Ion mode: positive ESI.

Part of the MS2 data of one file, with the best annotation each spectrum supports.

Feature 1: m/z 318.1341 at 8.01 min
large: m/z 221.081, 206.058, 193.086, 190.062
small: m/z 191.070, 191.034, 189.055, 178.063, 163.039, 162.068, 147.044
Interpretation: Putatively Piperlongumine (C17H19NO5, [M+H]+): COc1cc(C=CC(=O)N2CCC=CC2=O)cc(OC)c1OC. (Phenylpropanoids and polyketides > Cinnamic acids and derivatives).
Peaks:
221.081 = C12H13O4+ (piece *C(=O)C=Cc1cc(OC)c(OC)c(OC)c1)
206.058 = C11H10O4+•
193.086 = C11H13O3+ (piece *C=Cc1cc(OC)c(OC)c(OC)c1)
191.070 = C11H11O3+
191.034 = C10H7O4+
190.062 = C11H10O3+•
189.055 = C11H9O3+
163.039 = C9H7O3+ caffeoyl acylium
147.044 = C9H7O2+ coumaroyl acylium

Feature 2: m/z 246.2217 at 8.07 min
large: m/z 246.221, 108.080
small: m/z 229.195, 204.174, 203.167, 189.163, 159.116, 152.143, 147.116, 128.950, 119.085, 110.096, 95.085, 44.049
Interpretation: Composition C17H28N+; not identified further.
Peaks:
246.221 = C17H28N+ precursor
229.195 = C17H25+ (NH3 lost)
204.174 = C14H22N+ (C3H6 lost)
203.167 = C14H21N+•
189.163 = C14H21+ (C3H7N lost)
152.143 = C10H18N+ (C7H10 lost)
147.116 = C11H15+ (C6H13N lost)
119.085 = C9H11+
110.096 = C7H12N+
108.080 = C7H10N+
95.085 = C7H11+
44.049 = C2H6N+

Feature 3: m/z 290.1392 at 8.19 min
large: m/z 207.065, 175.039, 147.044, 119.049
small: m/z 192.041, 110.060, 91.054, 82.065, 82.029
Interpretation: Ion C16H20NO4+, likely [M+H]+ of C16H19NO4; structure open. Likely class: Cinnamic acids and derivatives.
Peaks:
207.065 = C11H11O4+ (C5H9N lost)
175.039 = C10H7O3+
147.044 = C9H7O2+
119.049 = C8H7O+
110.060 = C6H8NO+
91.054 = C7H7+
82.029 = C4H4NO+
Candidates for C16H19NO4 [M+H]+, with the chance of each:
0.16 COc1cc(C=CC(=O)N2C=CCCC2)cc(OC)c1O (in silico)
0.84 not listed

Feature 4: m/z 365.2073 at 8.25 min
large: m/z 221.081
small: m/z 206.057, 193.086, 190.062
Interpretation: Ion C19H29N2O5+, likely [M+H]+ of C19H28N2O5; structure open. Likely class: Cinnamic acids and derivatives.
Peaks:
221.081 = C12H13O4+
193.086 = C11H13O3+
190.062 = C11H10O3+•
Candidates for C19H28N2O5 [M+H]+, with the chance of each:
0.20 COc1cc(C=CC(=O)NCCCN2CCOCC2)cc(OC)c1OC (in silico)
0.80 not listed

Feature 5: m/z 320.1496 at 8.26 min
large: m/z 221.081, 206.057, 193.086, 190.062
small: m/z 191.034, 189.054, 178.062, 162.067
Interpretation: [M+H]+, C17H21NO5, COc1c(OC)cc(C=CC(=O)N2CCCCC2=O)cc1OC, Dihydropiplartine [level 2].
Peaks:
221.081 = C12H13O4+ (piece *C(=O)C=Cc1cc(OC)c(OC)c(OC)c1)
206.057 = C11H10O4+•
193.086 = C11H13O3+ (piece *C=Cc1cc(OC)c(OC)c(OC)c1)
190.062 = C11H10O3+•
189.054 = C11H9O3+

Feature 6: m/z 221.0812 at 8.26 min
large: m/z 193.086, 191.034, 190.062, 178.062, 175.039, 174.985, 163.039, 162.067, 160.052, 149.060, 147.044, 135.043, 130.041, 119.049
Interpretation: Composition C12H13O4+; not identified further. Likely class: Cinnamic acids and derivatives. Possibly an in-source product of 4.
Peaks:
193.086 = C11H13O3+ (CO lost)
191.034 = C10H7O4+ (C2H6 lost)
190.062 = C11H10O3+•
178.062 = C10H10O3+•
175.039 = C10H7O3+ (C2H6O lost)
163.039 = C9H7O3+ (C3H6O lost)
162.067 = C10H10O2+•
160.052 = C10H8O2+•
149.060 = C9H9O2+ (C3H4O2 lost)
147.044 = C9H7O2+ (C3H6O2 lost)
135.043 = C8H7O2+ (C4H6O2 lost)
130.041 = C9H6O+•
119.049 = C8H7O+

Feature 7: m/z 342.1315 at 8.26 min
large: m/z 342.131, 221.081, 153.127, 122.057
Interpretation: Composition C17H21NNaO5+; not identified further.
Peaks:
342.131 = C17H21NNaO5+ precursor
221.081 = C12H13O4+
153.127 = C10H17O+
122.057 = C5H9NNaO+

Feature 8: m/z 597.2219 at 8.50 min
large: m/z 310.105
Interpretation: Best formula C32H31F3N2O6 as [M+H]+; not identified further.
Peaks:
310.105 = C16H15F3NO2+
